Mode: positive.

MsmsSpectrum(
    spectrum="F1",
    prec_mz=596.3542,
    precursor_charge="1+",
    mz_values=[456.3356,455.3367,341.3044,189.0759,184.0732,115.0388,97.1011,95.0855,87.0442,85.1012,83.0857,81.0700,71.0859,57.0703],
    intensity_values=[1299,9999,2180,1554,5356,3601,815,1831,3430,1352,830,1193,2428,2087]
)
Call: Ion formula C28H55NO10P+; adduct and structure open. Likely class: Glycerophospholipids. Retention time: 7.0 min.
Peak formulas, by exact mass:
455.3367 C26H47O6+
341.3044 C21H41O3+
189.0759 C8H13O5+
184.0732 C5H15NO4P+
115.0388 C5H7O3+
97.1011 C7H13+
95.0855 C7H11+
87.0442 C4H7O2+
85.1012 C6H13+
83.0857 C6H11+
81.0700 C6H9+
71.0859 C5H11+
57.0703 C4H9+

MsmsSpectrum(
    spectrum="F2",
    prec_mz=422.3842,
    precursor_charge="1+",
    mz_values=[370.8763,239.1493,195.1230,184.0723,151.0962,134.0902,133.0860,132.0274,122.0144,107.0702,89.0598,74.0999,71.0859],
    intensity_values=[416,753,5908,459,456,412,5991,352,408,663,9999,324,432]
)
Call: C23H52NO5+; most likely C23H48O5 as [M+NH4]+. No structure assigned. Retention time: 7.4 min.
Candidates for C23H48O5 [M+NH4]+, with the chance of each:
2-[2-[2-(2-pentadecoxyethoxy)ethoxy]ethoxy]ethanol, CCCCCCCCCCCCCCCOCCOCCOCCOCCO 0.48
something else 0.52
Peak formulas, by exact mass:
195.1230 C8H19O5+
151.0962 C6H15O4+
107.0702 C4H11O3+
71.0859 C5H11+

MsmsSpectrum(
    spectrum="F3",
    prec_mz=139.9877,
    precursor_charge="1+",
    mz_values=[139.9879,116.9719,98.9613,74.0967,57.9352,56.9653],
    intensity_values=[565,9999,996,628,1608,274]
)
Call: No annotation. Retention time: 7.2 min.

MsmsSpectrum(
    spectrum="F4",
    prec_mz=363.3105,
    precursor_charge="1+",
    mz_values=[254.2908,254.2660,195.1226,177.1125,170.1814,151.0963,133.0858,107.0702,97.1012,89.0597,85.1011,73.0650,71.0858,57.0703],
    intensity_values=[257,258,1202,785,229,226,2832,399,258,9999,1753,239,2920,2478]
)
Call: Level 3: C20H42O5 | [M+H]+ | 3,6,9,12-Tetraoxatetracosan-1-ol or isomer | CCCCCCCCCCCCOCCOCCOCCOCCO Branching and double-bond position are not determined by this spectrum. Retention time: 7.1 min.
Peak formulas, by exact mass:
195.1226 C8H19O5+
151.0963 C6H15O4+
107.0702 C4H11O3+
97.1012 C7H13+
85.1011 C6H13+
73.0650 C4H9O+
71.0858 C5H11+
57.0703 C4H9+

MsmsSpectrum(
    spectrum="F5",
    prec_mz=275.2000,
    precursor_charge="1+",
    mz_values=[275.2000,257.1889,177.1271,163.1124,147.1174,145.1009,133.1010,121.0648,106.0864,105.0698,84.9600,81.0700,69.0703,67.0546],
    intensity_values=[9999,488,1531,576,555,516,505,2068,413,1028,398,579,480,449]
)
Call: Ion formula C18H27O2+; adduct and structure open. Retention time: 7.0 min.
Peak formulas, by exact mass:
275.2000 C18H27O2+ precursor
257.1889 C18H25O+ loss of H2O
177.1271 C12H17O+ loss of C6H10O
163.1124 C11H15O+
147.1174 C11H15+
145.1009 C11H13+
133.1010 C10H13+
121.0648 C8H9O+
105.0698 C8H9+
81.0700 C6H9+
69.0703 C5H9+
67.0546 C5H7+

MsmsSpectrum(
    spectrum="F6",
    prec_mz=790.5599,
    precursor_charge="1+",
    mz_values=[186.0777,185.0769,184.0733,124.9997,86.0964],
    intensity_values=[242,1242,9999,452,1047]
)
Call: C42H81NO10P+; most likely C42H80NO10P as [M+H]+. No structure assigned. Likely class: Glycerophospholipids. Retention time: 8.0 min.
Peak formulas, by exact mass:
184.0733 C5H15NO4P+
124.9997 C2H6O4P+
86.0964 C5H12N+

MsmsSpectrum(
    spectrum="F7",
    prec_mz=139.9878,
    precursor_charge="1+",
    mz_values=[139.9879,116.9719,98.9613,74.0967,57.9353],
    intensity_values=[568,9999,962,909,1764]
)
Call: Not annotated. Retention time: 7.7 min.

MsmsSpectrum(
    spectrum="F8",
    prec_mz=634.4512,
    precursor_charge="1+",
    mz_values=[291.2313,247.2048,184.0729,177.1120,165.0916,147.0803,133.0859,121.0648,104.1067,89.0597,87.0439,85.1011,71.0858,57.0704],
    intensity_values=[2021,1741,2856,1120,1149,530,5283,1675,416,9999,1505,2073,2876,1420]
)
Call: Tentative: Nonoxynol-9 (C33H60O10, [M+NH4]+), C(COc1ccc(CCCCCCCCC)cc1)OCCOCCOCCOCCOCCOCCOCCOCCO, or a close isomer. Retention time: 6.8 min.
Peak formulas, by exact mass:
291.2313 C19H31O2+
247.2048 C17H27O+
177.1120 C8H17O4+
165.0916 C10H13O2+
147.0803 C10H11O+
133.0859 C6H13O3+
121.0648 C8H9O+
89.0597 C4H9O2+
87.0439 C4H7O2+
85.1011 C6H13+
71.0858 C5H11+
57.0704 C4H9+

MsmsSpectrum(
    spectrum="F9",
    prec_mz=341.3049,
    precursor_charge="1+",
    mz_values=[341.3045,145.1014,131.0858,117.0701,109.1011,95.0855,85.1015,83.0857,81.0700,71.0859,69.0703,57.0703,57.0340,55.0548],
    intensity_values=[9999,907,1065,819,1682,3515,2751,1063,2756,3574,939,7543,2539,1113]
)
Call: Ion formula C21H41O3+; adduct and structure open. Likely class: Glycerolipids. Retention time: 7.2 min.
Peak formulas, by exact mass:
341.3045 C21H41O3+ precursor
145.1014 C11H13+
131.0858 C10H11+
117.0701 C9H9+
109.1011 C8H13+
95.0855 C7H11+
85.1015 C6H13+
83.0857 C6H11+
81.0700 C6H9+
71.0859 C5H11+
69.0703 C5H9+
57.0703 C4H9+
57.0340 C3H5O+
55.0548 C4H7+

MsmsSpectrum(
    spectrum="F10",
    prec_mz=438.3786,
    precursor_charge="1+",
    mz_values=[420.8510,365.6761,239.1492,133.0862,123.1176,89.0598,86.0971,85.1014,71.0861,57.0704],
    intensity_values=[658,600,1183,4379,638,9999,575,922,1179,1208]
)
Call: C23H52NO6+; most likely C23H48O6 as [M+NH4]+. No structure assigned. Likely class: Organooxygen compounds. Retention time: 7.5 min.
Candidates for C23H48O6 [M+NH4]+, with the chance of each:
2-[2-[2-[2-(2-tridecoxyethoxy)ethoxy]ethoxy]ethoxy]ethanol, CCCCCCCCCCCCCOCCOCCOCCOCCOCCO 0.30
something else 0.70
Peak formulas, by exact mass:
239.1492 C10H23O6+
123.1176 C9H15+
85.1014 C6H13+
71.0861 C5H11+
57.0704 C4H9+

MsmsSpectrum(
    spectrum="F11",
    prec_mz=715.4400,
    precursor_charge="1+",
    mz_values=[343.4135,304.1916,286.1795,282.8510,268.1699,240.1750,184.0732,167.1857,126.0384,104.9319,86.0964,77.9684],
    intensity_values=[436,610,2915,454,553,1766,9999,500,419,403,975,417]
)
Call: Not annotated. Retention time: 7.4 min.

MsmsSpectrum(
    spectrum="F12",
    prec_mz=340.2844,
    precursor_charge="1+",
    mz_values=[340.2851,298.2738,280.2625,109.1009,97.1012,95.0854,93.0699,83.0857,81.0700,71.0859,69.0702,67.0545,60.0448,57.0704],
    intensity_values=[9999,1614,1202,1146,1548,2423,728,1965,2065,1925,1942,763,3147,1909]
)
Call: Ion formula C20H38NO3+; adduct and structure open. Retention time: 7.2 min.
Peak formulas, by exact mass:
340.2851 C20H38NO3+ precursor
298.2738 C18H36NO2+ loss of C2H2O
280.2625 C18H34NO+ loss of C2H4O2
109.1009 C8H13+
97.1012 C7H13+
95.0854 C7H11+
93.0699 C7H9+
83.0857 C6H11+
81.0700 C6H9+
71.0859 C5H11+
69.0702 C5H9+
67.0545 C5H7+
60.0448 C2H6NO+
57.0704 C4H9+

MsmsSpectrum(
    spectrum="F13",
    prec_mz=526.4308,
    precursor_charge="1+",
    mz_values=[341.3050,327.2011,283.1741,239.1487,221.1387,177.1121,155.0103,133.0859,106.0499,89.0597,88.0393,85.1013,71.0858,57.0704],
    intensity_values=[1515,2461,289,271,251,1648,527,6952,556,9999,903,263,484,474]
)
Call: C27H60NO8+; most likely C27H56O8 as [M+NH4]+. No structure assigned. Likely class: Organooxygen compounds. Retention time: 7.3 min.
Candidates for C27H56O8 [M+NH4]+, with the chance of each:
CCCCCCCCCCCCCOCCOCCOCCOCCOCCOCCOCCO 0.19
CCCCCCCCCCCC(C)OCCOCCOCCOCCOCCOCCOCCO (in silico) 0.10
something else 0.71
Peak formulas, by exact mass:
327.2011 C14H31O8+
71.0858 C5H11+
57.0704 C4H9+

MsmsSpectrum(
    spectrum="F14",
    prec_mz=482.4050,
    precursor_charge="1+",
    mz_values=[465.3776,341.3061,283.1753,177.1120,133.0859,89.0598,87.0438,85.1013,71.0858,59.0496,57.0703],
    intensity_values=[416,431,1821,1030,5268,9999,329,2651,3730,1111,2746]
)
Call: C25H56NO7+; most likely C25H52O7 as [M+NH4]+. No structure assigned. Likely class: Organooxygen compounds. Retention time: 7.2 min.
Candidates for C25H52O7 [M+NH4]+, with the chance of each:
CCCCCCCCCCCCCOCCOCCOCCOCCOCCOCCO 0.30
CC(C)CCCCCCCCCCOCCOCCOCCOCCOCCOCCO 0.11
something else 0.59
Peak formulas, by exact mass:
465.3776 C25H53O7+ loss of NH3
283.1753 C12H27O7+
85.1013 C6H13+
71.0858 C5H11+
59.0496 C3H7O+
57.0703 C4H9+

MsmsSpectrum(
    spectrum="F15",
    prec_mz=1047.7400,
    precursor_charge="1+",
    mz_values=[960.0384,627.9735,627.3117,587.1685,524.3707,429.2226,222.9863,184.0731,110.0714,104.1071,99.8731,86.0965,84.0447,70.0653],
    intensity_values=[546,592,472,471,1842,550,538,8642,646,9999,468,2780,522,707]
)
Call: Ion formula C52H109N2O14P2+; adduct and structure open. Likely class: Glycerophospholipids. Retention time: 6.9 min.
Peak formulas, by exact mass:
184.0731 C5H15NO4P+
104.1071 C5H14NO+
86.0965 C5H12N+
84.0447 C4H6NO+
70.0653 C4H8N+

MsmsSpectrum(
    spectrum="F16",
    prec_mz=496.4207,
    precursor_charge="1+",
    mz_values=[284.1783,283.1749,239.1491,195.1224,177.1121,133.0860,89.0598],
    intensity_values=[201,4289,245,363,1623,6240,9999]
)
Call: C26H58NO7+; most likely C26H54O7 as [M+NH4]+. No structure assigned. Retention time: 7.7 min.
Candidates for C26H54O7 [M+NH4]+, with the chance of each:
3,6,9,12,15,18-Hexaoxadotriacontan-1-ol, CCCCCCCCCCCCCCOCCOCCOCCOCCOCCOCCO 0.30
CCCCCCCCCCCCC(C)OCCOCCOCCOCCOCCOCCO (in silico) 0.07
something else 0.63
Peak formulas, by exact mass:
283.1749 C12H27O7+

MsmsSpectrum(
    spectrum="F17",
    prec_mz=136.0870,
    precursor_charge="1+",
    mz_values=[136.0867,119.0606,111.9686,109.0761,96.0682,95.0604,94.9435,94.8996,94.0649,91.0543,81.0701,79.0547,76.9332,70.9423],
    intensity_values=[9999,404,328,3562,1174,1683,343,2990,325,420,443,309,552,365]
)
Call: Ion formula C7H10N3+; adduct and structure open. Retention time: 7.9 min.
Peak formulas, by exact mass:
136.0867 C7H10N3+ precursor
119.0606 C7H7N2+ loss of NH3
109.0761 C6H9N2+ loss of HCN
95.0604 C5H7N2+ loss of C2H3N
94.0649 C6H8N+ loss of CH2N2
81.0701 C6H9+ loss of CHN3
79.0547 C6H7+ loss of CH3N3

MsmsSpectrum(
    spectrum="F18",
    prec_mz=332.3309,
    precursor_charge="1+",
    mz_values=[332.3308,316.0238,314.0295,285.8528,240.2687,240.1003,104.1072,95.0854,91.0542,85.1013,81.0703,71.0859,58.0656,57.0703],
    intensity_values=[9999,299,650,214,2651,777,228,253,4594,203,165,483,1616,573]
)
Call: Benzyl-dimethyl-tetradecylammonium, CCCCCCCCCCCCCC[N+](C)(C)Cc1ccccc1 or a close isomer (C23H42N, [M]+). Retention time: 6.9 min.
Candidates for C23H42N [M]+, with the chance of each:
Benzyl-dimethyl-tetradecylammonium, CCCCCCCCCCCCCC[N+](C)(C)Cc1ccccc1 0.92
something else 0.08
Peak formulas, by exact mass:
332.3308 C23H42N+ precursor
240.2687 C16H34N+ loss of C7H8
95.0854 C7H11+
91.0542 C7H7+
85.1013 C6H13+
71.0859 C5H11+
58.0656 C3H8N+
57.0703 C4H9+

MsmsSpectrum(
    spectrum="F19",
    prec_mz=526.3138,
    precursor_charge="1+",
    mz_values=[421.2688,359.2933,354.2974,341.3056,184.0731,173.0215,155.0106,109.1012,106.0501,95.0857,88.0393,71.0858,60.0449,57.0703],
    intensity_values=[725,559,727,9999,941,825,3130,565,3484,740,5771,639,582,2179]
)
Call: C24H48NO9P, [M+H]+: LPS 18:0 or an isomer (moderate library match). Retention time: 7.7 min.
Peak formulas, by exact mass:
341.3056 C21H41O3+
184.0731 C5H15NO4P+
173.0215 C3H10O6P+
155.0106 C3H8O5P+
109.1012 C8H13+
106.0501 C3H8NO3+
95.0857 C7H11+

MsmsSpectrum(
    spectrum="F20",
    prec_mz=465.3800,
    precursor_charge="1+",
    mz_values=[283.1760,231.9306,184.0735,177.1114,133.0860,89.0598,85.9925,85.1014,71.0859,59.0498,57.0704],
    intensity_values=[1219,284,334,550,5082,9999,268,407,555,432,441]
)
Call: C25H53O7+; most likely C25H52O7 as [M+H]+. No structure assigned. Likely class: Organooxygen compounds. Retention time: 7.4 min.
Candidates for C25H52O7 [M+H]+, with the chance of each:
CCCCCCCCCCCCCOCCOCCOCCOCCOCCOCCO 0.18
CCCCCCCCCCCC(C)OCCOCCOCCOCCOCCOCCO (in silico) 0.09
something else 0.73
Peak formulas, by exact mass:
283.1760 C12H27O7+
85.1014 C6H13+
71.0859 C5H11+
59.0498 C3H7O+
57.0704 C4H9+

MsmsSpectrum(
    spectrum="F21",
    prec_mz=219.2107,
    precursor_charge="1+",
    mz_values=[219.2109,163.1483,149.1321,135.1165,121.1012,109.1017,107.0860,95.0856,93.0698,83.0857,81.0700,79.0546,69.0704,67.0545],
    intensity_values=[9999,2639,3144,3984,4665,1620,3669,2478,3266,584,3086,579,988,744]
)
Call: Ion formula C16H27+; adduct and structure open. Retention time: 7.7 min.
Peak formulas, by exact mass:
219.2109 C16H27+ precursor
163.1483 C12H19+ loss of C4H8
149.1321 C11H17+ loss of C5H10
135.1165 C10H15+ loss of C6H12
121.1012 C9H13+ loss of C7H14
109.1017 C8H13+
107.0860 C8H11+
95.0856 C7H11+
93.0698 C7H9+
83.0857 C6H11+
81.0700 C6H9+
79.0546 C6H7+
69.0704 C5H9+
67.0545 C5H7+

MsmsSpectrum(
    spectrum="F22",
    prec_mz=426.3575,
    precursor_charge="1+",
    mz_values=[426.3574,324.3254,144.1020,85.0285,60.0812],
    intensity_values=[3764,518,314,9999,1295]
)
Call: Ion formula C25H48NO4+; adduct and structure open. Likely class: Fatty Acyls. Retention time: 6.8 min.
Peak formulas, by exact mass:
426.3574 C25H48NO4+ precursor
324.3254 C21H42NO+
85.0285 C4H5O2+
60.0812 C3H10N+

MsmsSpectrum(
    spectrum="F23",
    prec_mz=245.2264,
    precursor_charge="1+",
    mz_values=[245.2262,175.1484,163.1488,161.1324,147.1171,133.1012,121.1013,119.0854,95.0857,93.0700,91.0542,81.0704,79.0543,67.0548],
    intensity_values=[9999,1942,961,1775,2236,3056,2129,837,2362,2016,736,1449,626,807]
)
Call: Ion formula C18H29+; adduct and structure open. Retention time: 7.4 min.
Peak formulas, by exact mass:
245.2262 C18H29+ precursor
175.1484 C13H19+ loss of C5H10
163.1488 C12H19+ loss of C6H10
161.1324 C12H17+ loss of C6H12
147.1171 C11H15+ loss of C7H14
133.1012 C10H13+
121.1013 C9H13+
119.0854 C9H11+
95.0857 C7H11+
93.0700 C7H9+
91.0542 C7H7+
81.0704 C6H9+
79.0543 C6H7+
67.0548 C5H7+

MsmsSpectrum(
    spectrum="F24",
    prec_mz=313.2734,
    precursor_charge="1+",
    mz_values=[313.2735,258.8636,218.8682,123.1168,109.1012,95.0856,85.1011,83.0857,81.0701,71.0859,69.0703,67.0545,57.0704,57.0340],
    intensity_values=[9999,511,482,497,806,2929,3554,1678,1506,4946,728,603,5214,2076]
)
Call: Ion formula C19H37O3+; adduct and structure open. Likely class: Glycerolipids. Retention time: 7.7 min.
Peak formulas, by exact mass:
313.2735 C19H37O3+ precursor
123.1168 C9H15+
109.1012 C8H13+
95.0856 C7H11+
85.1011 C6H13+
83.0857 C6H11+
81.0701 C6H9+
71.0859 C5H11+
69.0703 C5H9+
67.0545 C5H7+
57.0704 C4H9+
57.0340 C3H5O+

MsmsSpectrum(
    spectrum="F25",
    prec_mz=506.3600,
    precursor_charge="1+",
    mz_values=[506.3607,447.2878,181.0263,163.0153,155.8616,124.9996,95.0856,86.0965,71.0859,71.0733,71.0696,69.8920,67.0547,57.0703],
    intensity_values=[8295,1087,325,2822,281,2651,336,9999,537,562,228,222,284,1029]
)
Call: Ion formula C26H53NO6P+; adduct and structure open. Likely class: Glycerophospholipids. Retention time: 6.9 min.
Peak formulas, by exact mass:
506.3607 C26H53NO6P+ precursor
447.2878 C23H44O6P+ loss of C3H9N
163.0153 C5H8O4P+
124.9996 C2H6O4P+
86.0965 C5H12N+
71.0859 C5H11+
57.0703 C4H9+

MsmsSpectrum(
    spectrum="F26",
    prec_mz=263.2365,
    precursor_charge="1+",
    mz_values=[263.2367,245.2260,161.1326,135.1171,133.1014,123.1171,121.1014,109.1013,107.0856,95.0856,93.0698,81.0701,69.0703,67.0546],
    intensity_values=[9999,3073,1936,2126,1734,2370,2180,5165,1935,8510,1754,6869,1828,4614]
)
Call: Ion formula C18H31O+; adduct and structure open. Retention time: 7.4 min.
Peak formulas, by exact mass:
263.2367 C18H31O+ precursor
245.2260 C18H29+ loss of H2O
161.1326 C12H17+
135.1171 C10H15+
133.1014 C10H13+
123.1171 C9H15+
121.1014 C9H13+
109.1013 C8H13+
107.0856 C8H11+
95.0856 C7H11+
93.0698 C7H9+
81.0701 C6H9+
69.0703 C5H9+
67.0546 C5H7+

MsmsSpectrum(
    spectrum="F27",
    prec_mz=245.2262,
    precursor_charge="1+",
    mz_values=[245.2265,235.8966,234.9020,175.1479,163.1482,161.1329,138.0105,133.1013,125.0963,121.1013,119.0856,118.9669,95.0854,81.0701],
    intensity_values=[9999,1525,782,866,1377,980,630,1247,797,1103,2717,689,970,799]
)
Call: Ion formula C18H29+; adduct and structure open. Retention time: 7.9 min.
Candidates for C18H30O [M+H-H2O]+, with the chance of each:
octadeca-7,9,12,15-tetraen-6-ol, CCC=CCC=CCC=CC=CC(O)CCCCC 0.18
octadeca-4,6,9,12-tetraen-3-ol, CCCCCC=CCC=CCC=CC=CC(O)CC 0.07
octadeca-6,10,12,15-tetraen-9-ol, CCC=CCC=CC=CC(O)CC=CCCCCC 0.05
octadeca-3,5,9,12-tetraen-7-ol, CCC=CC=CC(O)CC=CCC=CCCCCC 0.04
something else 0.66
Peak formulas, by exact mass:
245.2265 C18H29+ precursor
175.1479 C13H19+ loss of C5H10
163.1482 C12H19+ loss of C6H10
161.1329 C12H17+ loss of C6H12
133.1013 C10H13+
121.1013 C9H13+
119.0856 C9H11+
95.0854 C7H11+
81.0701 C6H9+

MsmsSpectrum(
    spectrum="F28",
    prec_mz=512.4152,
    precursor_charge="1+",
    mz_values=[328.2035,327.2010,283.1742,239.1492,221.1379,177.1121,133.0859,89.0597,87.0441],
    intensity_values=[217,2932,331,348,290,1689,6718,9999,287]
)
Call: C26H58NO8+; most likely C26H54O8 as [M+NH4]+. No structure assigned. Retention time: 7.0 min.
Candidates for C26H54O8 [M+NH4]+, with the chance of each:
Dodecylheptaglycol, CCCCCCCCCCCCOCCOCCOCCOCCOCCOCCOCCO 0.30
CCCCCCCCCCC(C)OCCOCCOCCOCCOCCOCCOCCO (in silico) 0.05
something else 0.65
Peak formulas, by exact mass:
327.2010 C14H31O8+
177.1121 C8H17O4+
133.0859 C6H13O3+
89.0597 C4H9O2+

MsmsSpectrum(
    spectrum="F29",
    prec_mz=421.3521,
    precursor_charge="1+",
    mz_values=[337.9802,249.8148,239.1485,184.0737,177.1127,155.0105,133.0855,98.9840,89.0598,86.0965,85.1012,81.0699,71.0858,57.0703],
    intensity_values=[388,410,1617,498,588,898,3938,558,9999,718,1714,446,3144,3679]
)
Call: C23H49O6+; most likely C23H48O6 as [M+H]+. No structure assigned. Likely class: Organooxygen compounds. Retention time: 7.3 min.
Candidates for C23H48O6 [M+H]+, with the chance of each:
2-[2-[2-[2-(2-tridecoxyethoxy)ethoxy]ethoxy]ethoxy]ethanol, CCCCCCCCCCCCCOCCOCCOCCOCCOCCO 0.48
something else 0.52
Peak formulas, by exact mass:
239.1485 C10H23O6+
85.1012 C6H13+
81.0699 C6H9+
71.0858 C5H11+
57.0703 C4H9+

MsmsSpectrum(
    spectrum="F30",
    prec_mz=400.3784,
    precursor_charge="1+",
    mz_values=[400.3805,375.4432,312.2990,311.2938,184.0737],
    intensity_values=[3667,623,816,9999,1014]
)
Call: Ion formula C24H50NO3+; adduct and structure open. Retention time: 7.5 min.
Candidates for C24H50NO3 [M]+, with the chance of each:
2-hydroxyethyl-dimethyl-(2-octadecanoyloxyethyl)azanium, CCCCCCCCCCCCCCCCCC(=O)OCC[N+](C)(C)CCO 0.32
something else 0.68
Peak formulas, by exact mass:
400.3805 C24H50NO3+ precursor
311.2938 C20H39O2+ loss of C4H11NO

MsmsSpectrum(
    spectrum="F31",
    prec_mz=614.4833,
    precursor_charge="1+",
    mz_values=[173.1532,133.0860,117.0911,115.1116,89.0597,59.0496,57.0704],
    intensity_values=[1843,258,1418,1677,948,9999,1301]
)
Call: C31H68NO10+; most likely C31H64O10 as [M+NH4]+. No structure assigned. Retention time: 7.0 min.
Candidates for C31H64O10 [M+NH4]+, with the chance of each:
CCCCOCC(C)OCC(C)OCC(C)OCC(C)OCC(C)OCC(C)OCC(C)OCC(C)OCC(C)O 0.46
CCCCOC(C)COC(C)COC(C)COC(C)COC(C)COC(C)COC(C)COC(C)COC(C)CO 0.09
something else 0.45
Peak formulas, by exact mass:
173.1532 C10H21O2+
117.0911 C6H13O2+
115.1116 C7H15O+
89.0597 C4H9O2+
59.0496 C3H7O+
57.0704 C4H9+

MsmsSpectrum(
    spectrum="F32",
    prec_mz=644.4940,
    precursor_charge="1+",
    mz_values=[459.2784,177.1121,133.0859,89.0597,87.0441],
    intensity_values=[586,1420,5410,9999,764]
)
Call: C32H70NO11+; most likely C32H66O11 as [M+NH4]+. No structure assigned. Likely class: Organooxygen compounds. Retention time: 6.9 min.
Candidates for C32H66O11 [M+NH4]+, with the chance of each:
CCCCCCCCCCCCOCCOCCOCCOCCOCCOCCOCCOCCOCCOCCO 0.37
CC(C)CC(C)CC(CC(C)C)OCCOCCOCCOCCOCCOCCOCCOCCOCCOCCO 0.06
CCCCCCCCCCC(C)OCCOCCOCCOCCOCCOCCOCCOCCOCCOCCO (in silico) 0.04
something else 0.53
Peak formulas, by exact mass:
459.2784 C20H43O11+
177.1121 C8H17O4+
133.0859 C6H13O3+
89.0597 C4H9O2+
87.0441 C4H7O2+

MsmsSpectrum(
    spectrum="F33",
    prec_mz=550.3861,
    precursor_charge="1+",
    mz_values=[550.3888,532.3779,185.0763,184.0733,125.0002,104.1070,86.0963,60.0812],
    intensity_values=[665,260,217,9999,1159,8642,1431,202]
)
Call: Level 3: LPC 20:1 | C28H56NO7P | [M+H]+. Double-bond position and branching are not determined. Retention time: 7.0 min.
Peak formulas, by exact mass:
550.3888 C28H57NO7P+ precursor
184.0733 C5H15NO4P+
125.0002 C2H6O4P+
104.1070 C5H14NO+
86.0963 C5H12N+

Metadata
Sample origin: Mus musculus
Acquired on: Q Exactive
Preparation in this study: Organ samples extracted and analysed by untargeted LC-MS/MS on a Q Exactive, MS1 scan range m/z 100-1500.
Material: heart
Sex: female
Data set: ABX 3D Mouse Plates 22-28
